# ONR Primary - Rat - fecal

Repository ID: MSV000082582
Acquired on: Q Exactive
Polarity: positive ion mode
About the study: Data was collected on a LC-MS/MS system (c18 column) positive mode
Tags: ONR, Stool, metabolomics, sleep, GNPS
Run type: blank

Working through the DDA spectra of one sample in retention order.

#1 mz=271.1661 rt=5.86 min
# very strong (over 60%)
271.1657 [precursor]
# strong (25 to 60%)
148.0868 [C8H10N3+] 213.1135 [C12H13N4+ loss of C2H6N2] 124.0870 [C6H10N3+] 189.1141 [C10H13N4+ loss of C4H6N2] 230.1416
# medium (5 to 25%)
231.1249 254.1406 [C14H16N5+ loss of NH3]
# weak (up to 5%)
91.9110 230.2485 194.8263 145.8778 267.2056 151.0863
What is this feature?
Composition C14H19N6+; not identified further. This ion alone may not settle the call. Estimated probability 0.98.

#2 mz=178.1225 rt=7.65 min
# very strong (over 60%)
178.1228 [precursor]
# strong (25 to 60%)
119.0493 [C8H7O+ loss of C3H9N]
# medium (5 to 25%)
58.0656 [C3H8N+] 131.9747 91.0543 [C7H7+ loss of C4H9NO] 155.9750 88.0217 72.9376 102.9482
# weak (up to 5%)
81.8839
Identity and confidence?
Composition C11H16NO+; not identified further. Estimated probability 1.00.
Chance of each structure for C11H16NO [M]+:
trimethyl(phenacyl)azanium, C[N+](C)(C)CC(=O)c1ccccc1 (0.23)
(3-formylphenyl)methyl-trimethylazanium, C[N+](C)(C)Cc1cccc(C=O)c1 (0.18)
(2-formylphenyl)methyl-trimethylazanium, C[N+](C)(C)Cc1ccccc1C=O (0.17)
(4-formylphenyl)methyl-trimethylazanium, C[N+](C)(C)Cc1ccc(C=O)cc1 (0.04)
not listed (0.38)

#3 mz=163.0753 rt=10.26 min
# very strong (over 60%)
105.0337 [C7H5O+ loss of C3H6O]
# strong (25 to 60%)
163.0755 [precursor] 145.0649 [C10H9O+ loss of H2O]
# medium (5 to 25%)
117.0701 [C9H9+ loss of CH2O2] 113.9639 100.0245 135.0802 [C9H11O+ loss of CO]
# weak (up to 5%)
107.0854 [C8H11+ loss of C2O2] 139.9827 118.0353 72.9374 125.0350 140.0306 93.0700
What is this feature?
Composition C10H11O2+; not identified further. Estimated probability 1.00.

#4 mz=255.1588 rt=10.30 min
# very strong (over 60%)
195.1380 [C12H19O2+ loss of C2H4O2]
# medium (5 to 25%)
109.1012 [C8H13+] 139.0753 [C8H11O2+] 151.1482 [C11H19+] 149.1325 [C11H17+] 167.1430 [C11H19O+ loss of C3H4O3] 255.1590 [precursor] 57.0703 [C4H9+] 196.1414 137.0961 [C9H13O+]
# weak (up to 5%)
95.0856 [C7H11+] 193.1587 [C13H21O+ loss of CH2O3] 125.0961 [C8H13O+] 191.1432 [C13H19O+ loss of CH2O2 + H2O]
What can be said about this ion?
Composition C14H23O4+; not identified further. Estimated probability 0.99.

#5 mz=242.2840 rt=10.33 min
# very strong (over 60%)
242.2843 [precursor]
# medium (5 to 25%)
57.0703 [C4H9+] 71.0859 [C5H11+] 130.1593 [C8H20N+]
# weak (up to 5%)
232.9285 123.9552 75.9785
Identity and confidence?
Composition C16H36N+; not identified further. Likely class: Organonitrogen compounds. Estimated probability 1.00.

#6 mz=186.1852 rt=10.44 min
# very strong (over 60%)
186.1855 [precursor] 116.1071 [C6H14NO+ loss of C5H10]
# strong (25 to 60%)
121.9662
# medium (5 to 25%)
71.0859 [C5H11+] 88.0219
# weak (up to 5%)
122.9644 145.9800 144.9826 159.1162 74.0969 163.9878 83.0856 154.9555 62.9297
What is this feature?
Likely formula C11H23NO ([M+H]+, ion C11H24NO+). Estimated probability 0.99.
Chance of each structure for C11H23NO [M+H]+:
CCC(C)CNC(=O)C(C)C(C)C (in silico) (0.10)
N-[(2S)-2-methylbutyl]hexanamide, CCCCCC(=O)NCC(C)CC (0.06)
3-methyl-N-(2-methylbutyl)pentanamide, CCC(C)CNC(=O)CC(C)CC (0.06)
N-pentylhexanamide, CCCCCNC(=O)CCCCC (0.04)
not listed (0.74)

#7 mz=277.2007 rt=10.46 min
# very strong (over 60%)
59.0496 [C3H7O+]
# strong (25 to 60%)
90.9766
# medium (5 to 25%)
57.0704 [C4H9+] 87.0442 [C4H7O2+]
# weak (up to 5%)
115.1117 [C7H15O+] 64.9781 84.8754 54.0421
What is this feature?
Likely formula C14H28O5 ([M+H]+, ion C14H29O5+). Estimated probability 0.97.

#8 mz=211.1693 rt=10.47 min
# very strong (over 60%)
97.0649 [C6H9O+] 128.9509
# strong (25 to 60%)
155.1068 [C9H15O2+ loss of C4H8] 146.9615 57.0704 [C4H9+] 211.1691 [precursor] 85.0286 [C4H5O2+] 59.0497 [C3H7O+]
# medium (5 to 25%)
99.0442 [C5H7O2+] 193.1588 [C13H21O+ loss of H2O] 137.0965 [C9H13O+ loss of C4H10O] 115.1119 [C7H15O+ loss of C6H8O] 123.0806 [C8H11O+ loss of C5H12O] 141.0914 [C8H13O2+ loss of C5H10]
Which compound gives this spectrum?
Likely formula C13H22O2 ([M+H]+, ion C13H23O2+). Estimated probability 0.96.

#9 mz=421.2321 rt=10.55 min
# very strong (over 60%)
421.2328 [precursor]
# strong (25 to 60%)
146.9818 [C2H5NaO4P+] 321.1439 [C12H27NaO6P+]
# medium (5 to 25%)
221.0552 [C6H15NaO5P+] 203.0444 [C6H13NaO4P+]
# weak (up to 5%)
80.9481 90.9766 141.0889 [C6H14NaO2+] 322.1480 216.9229 120.9663 158.9638
Annotation?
Likely formula C18H39O7P ([M+Na]+, ion C18H39NaO7P+). Likely class: Organic phosphoric acids and derivatives. Estimated probability 1.00.

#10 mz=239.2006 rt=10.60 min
# very strong (over 60%)
99.0441 [C5H7O2+] 239.2008 [precursor]
# strong (25 to 60%)
139.1116 [C9H15O+] 85.0285 [C4H5O2+] 101.0962 [C6H13O+] 127.0754 [C7H11O2+]
# medium (5 to 25%)
97.0647 [C6H9O+] 69.0702 [C5H9+] 73.0651 [C4H9O+] 221.1905 [C15H25O+ loss of H2O] 167.1429 [C11H19O+ loss of C4H8O] 83.0857 [C6H11+] 57.0703 [C4H9+] 71.0860 [C5H11+]
What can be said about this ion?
Composition C15H27O2+; not identified further. Estimated probability 1.00.

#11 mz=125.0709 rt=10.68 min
# very strong (over 60%)
125.0715 [precursor]
# strong (25 to 60%)
84.0446 [C4H6NO+ loss of C2H3N]
# weak (up to 5%)
83.0608 [C4H7N2+ loss of C2H2O] 107.0606 [C6H7N2+ loss of H2O] 91.9108 85.0292 114.8453 70.9249
Identity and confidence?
Composition C6H9N2O+; not identified further. Estimated probability 1.00.

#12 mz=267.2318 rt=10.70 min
# very strong (over 60%)
267.2316 [precursor] 99.0441 [C5H7O2+]
# strong (25 to 60%)
127.0752 [C7H11O2+] 155.1064 [C9H15O2+] 85.0285 [C4H5O2+] 97.0649 [C6H9O+] 101.0961 [C6H13O+]
# medium (5 to 25%)
83.0857 [C6H11+] 167.1438 [C11H19O+] 57.0703 [C4H9+] 55.0548 [C4H7+] 95.0856 [C7H11+] 69.0704 [C5H9+] 109.1011 [C8H13+]
Best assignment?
Composition C17H31O2+; not identified further. Estimated probability 0.99.

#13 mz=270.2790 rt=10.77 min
# very strong (over 60%)
270.2792 [precursor]
# strong (25 to 60%)
158.1542 [C9H20NO+] 71.0859 [C5H11+]
# medium (5 to 25%)
57.0704 [C4H9+]
# weak (up to 5%)
206.7911 132.8701 91.9126
What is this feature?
Likely formula C17H35NO ([M+H]+, ion C17H36NO+). Estimated probability 0.97.
Chance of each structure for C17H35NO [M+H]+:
N,N-bis(2-ethylhexyl)formamide, CCCCC(CC)CN(C=O)CC(CC)CCCC (0.15)
N,N-dioctylformamide, CCCCCCCCN(C=O)CCCCCCCC (0.06)
N-octylnonanamide, CCCCCCCCNC(=O)CCCCCCCC (0.04)
not listed (0.75)

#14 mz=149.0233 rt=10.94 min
# very strong (over 60%)
149.0235 [precursor]
# medium (5 to 25%)
121.0285 [C7H5O2+ loss of CO]
# weak (up to 5%)
124.9679 105.0333 [C7H5O+ loss of CO2] 123.9652 107.0731
Annotation?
Composition C8H5O3+; not identified further. Estimated probability 0.99.

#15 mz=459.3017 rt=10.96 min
# very strong (over 60%)
347.1776 [C20H28O3P+] 235.0514 [C12H12O3P+] 291.1146 [C16H20O3P+]
# medium (5 to 25%)
57.0704 [C4H9+] 403.2397 [C24H36O3P+ loss of C4H8] 348.1811 236.0563
# weak (up to 5%)
68.9966 58.8967
Best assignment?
Likely formula C28H43O3P ([M+H]+, ion C28H44O3P+). Likely class: Benzene and substituted derivatives. Estimated probability 0.90.
Chance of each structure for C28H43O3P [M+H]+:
bis(2,4-ditert-butylphenyl) hydrogen phosphite, CC(C)(C)c1ccc(OP(O)Oc2ccc(C(C)(C)C)cc2C(C)(C)C)c(C(C)(C)C)c1 (0.31)
bis(3,5-ditert-butylphenyl) hydrogen phosphite, CC(C)(C)c1cc(OP(O)Oc2cc(C(C)(C)C)cc(C(C)(C)C)c2)cc(C(C)(C)C)c1 (0.03)
bis(3,4-ditert-butylphenyl) hydrogen phosphite, CC(C)(C)c1ccc(OP(O)Oc2ccc(C(C)(C)C)c(C(C)(C)C)c2)cc1C(C)(C)C (0.03)
not listed (0.63)

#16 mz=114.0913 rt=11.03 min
# very strong (over 60%)
114.0914 [precursor]
# medium (5 to 25%)
96.0808 [C6H10N+ loss of H2O]
# weak (up to 5%)
79.0544 [C6H7+ loss of H2O + NH3] 72.9375 90.0856 69.0704 [C5H9+ loss of CH3NO] 72.0810 [C4H10N+ loss of C2H2O] 55.0548 [C4H7+ loss of C2H5NO]
What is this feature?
Likely formula C6H11NO ([M+H]+, ion C6H12NO+). Estimated probability 0.96.
Chance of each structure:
Caprolactam, OC1=NCCCCC1 as [M+H]+ (0.47)
Aminocaproic acid, NCCCCCC(=O)O as [M+H-H2O]+ (0.05)
Cyclohexanone oxime, ON=C1CCCCC1 as [M+H]+ (0.04)
not listed (0.44)

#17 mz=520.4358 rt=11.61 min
# very strong (over 60%)
177.0548 [C10H9O3+]
# strong (25 to 60%)
149.0597 [C9H9O2+]
# medium (5 to 25%)
57.0703 [C4H9+] 161.8234 351.0285
What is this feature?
Likely formula C32H54O4 ([M+NH4]+, ion C32H58NO4+). Estimated probability 0.98.

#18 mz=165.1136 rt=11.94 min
# very strong (over 60%)
124.0871 [C6H10N3+ loss of C2H3N] 165.1142 [precursor]
# strong (25 to 60%)
83.0606 [C4H7N2+ loss of C4H6N2] 148.0869 [C8H10N3+ loss of NH3]
# medium (5 to 25%)
125.0826 [C5H9N4+ loss of C3H4] 115.9643 144.0069 161.8119
Best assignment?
Composition C8H13N4+; not identified further. Estimated probability 1.00.

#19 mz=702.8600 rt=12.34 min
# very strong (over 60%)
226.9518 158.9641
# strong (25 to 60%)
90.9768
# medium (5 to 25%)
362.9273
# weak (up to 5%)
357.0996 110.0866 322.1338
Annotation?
Unknown.

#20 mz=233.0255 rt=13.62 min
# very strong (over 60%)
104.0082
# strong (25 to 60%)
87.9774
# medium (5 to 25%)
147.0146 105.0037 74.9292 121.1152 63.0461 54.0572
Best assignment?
No annotation.

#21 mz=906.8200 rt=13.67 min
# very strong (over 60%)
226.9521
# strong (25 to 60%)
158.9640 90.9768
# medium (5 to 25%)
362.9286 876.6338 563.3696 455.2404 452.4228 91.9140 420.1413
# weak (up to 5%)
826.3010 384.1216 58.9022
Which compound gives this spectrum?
Not annotated.

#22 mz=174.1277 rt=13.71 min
# very strong (over 60%)
174.1276 [precursor]
# medium (5 to 25%)
132.0808 [C9H10N+ loss of C3H6] 90.9768
# weak (up to 5%)
159.1045 [C11H13N+•] 133.0870
Which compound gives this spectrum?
Likely formula C12H15N ([M+H]+, ion C12H16N+). Estimated probability 0.91.
Chance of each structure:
Pentedrone, CCCC(NC)C(=O)c1ccccc1 as [M+H-H2O]+ (0.09)
6-prop-2-enyl-1,2,3,4-tetrahydroquinoline, C=CCc1ccc2c(c1)CCCN2 as [M+H]+ (0.03)
not listed (0.88)

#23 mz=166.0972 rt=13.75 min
# very strong (over 60%)
124.0870 [C6H10N3+ loss of C2H2O]
# strong (25 to 60%)
166.0976 [precursor]
# medium (5 to 25%)
125.0709 [C6H9N2O+ loss of C2H3N] 148.0865 [C8H10N3+ loss of H2O] 142.9672
# weak (up to 5%)
83.0604 [C4H7N2+ loss of C4H5NO] 125.0821 149.0719 [C8H9N2O+ loss of NH3] 125.9723 107.0605 102.9562 125.0904 84.9459 84.0444
Identity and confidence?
Likely formula C8H11N3O ([M+H]+, ion C8H12N3O+). Estimated probability 0.87.
Chance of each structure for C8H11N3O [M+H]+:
N-(2,5-dimethylpyrimidin-4-yl)acetamide, CC(=O)Nc1nc(C)ncc1C (in silico) (0.09)
CC(=O)Nc1cnc(C)nc1C (in silico) (0.04)
CC(=O)Nc1nc(C)cnc1C (in silico) (0.04)
not listed (0.83)

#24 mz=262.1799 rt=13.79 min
# very strong (over 60%)
262.1802 [precursor]
# medium (5 to 25%)
58.0656 [C3H8N+]
# weak (up to 5%)
57.0704 [C4H9+] 189.0907 [C12H13O2+ loss of C4H11N] 50.9771 73.9713 56.9988
What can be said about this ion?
Composition C16H24NO2+; not identified further. Estimated probability 1.00.

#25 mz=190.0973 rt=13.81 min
# very strong (over 60%)
190.0967 [precursor]
# medium (5 to 25%)
148.0869 [C8H10N3+ loss of C2H2O] 107.0604 [C6H7N2+ loss of C4H5NO] 172.0871 [C10H10N3+ loss of H2O] 149.0825 173.0815
# weak (up to 5%)
149.0708 [C8H9N2O+ loss of C2H3N] 73.0288 108.9041 108.0558 [C5H6N3+ loss of C5H6O] 66.0343 [C4H4N+] 149.9309 108.0634 162.1032
Identity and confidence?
Composition C10H12N3O+; not identified further. Estimated probability 1.00.

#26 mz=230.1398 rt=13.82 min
# very strong (over 60%)
230.1403 [precursor]
# medium (5 to 25%)
189.1136 [C10H13N4+ loss of C2H3N] 148.0869 [C8H10N3+ loss of C4H6N2] 213.1135 [C12H13N4+ loss of NH3]
# weak (up to 5%)
124.0870 [C6H10N3+] 107.0605 [C6H7N2+] 82.0653 [C5H8N+] 172.0871 [C10H10N3+ loss of C2H6N2] 149.0824 [C7H9N4+ loss of C5H7N] 149.0709 58.0657 [C3H8N+] 190.0972 190.1165 214.1154
Which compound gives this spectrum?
Composition C12H16N5+; not identified further. Likely class: Diazines. Estimated probability 1.00.

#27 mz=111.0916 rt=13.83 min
# very strong (over 60%)
111.0917 [precursor]
# medium (5 to 25%)
70.0655 [C4H8N+ loss of C2H3N] 69.0451 [C3H5N2+ loss of C3H6]
# weak (up to 5%)
93.0447 87.0041 83.0604 [C4H7N2+ loss of C2H4] 88.0043 94.0649 [C6H8N+ loss of NH3] 97.0096 59.0608 95.0602
Annotation?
Composition C6H11N2+; not identified further. Estimated probability 1.00.

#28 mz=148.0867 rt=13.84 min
# very strong (over 60%)
148.0869 [precursor]
# strong (25 to 60%)
107.0604 [C6H7N2+ loss of C2H3N]
# medium (5 to 25%)
123.9644 66.0342 [C4H4N+ loss of C4H6N2] 124.9682 64.9277
# weak (up to 5%)
80.9481 105.9539 80.0497 106.9568 125.0712 64.9778 108.0562 121.0761
Annotation?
Composition C8H10N3+; not identified further. Possibly formed in the source. Estimated probability 1.00.
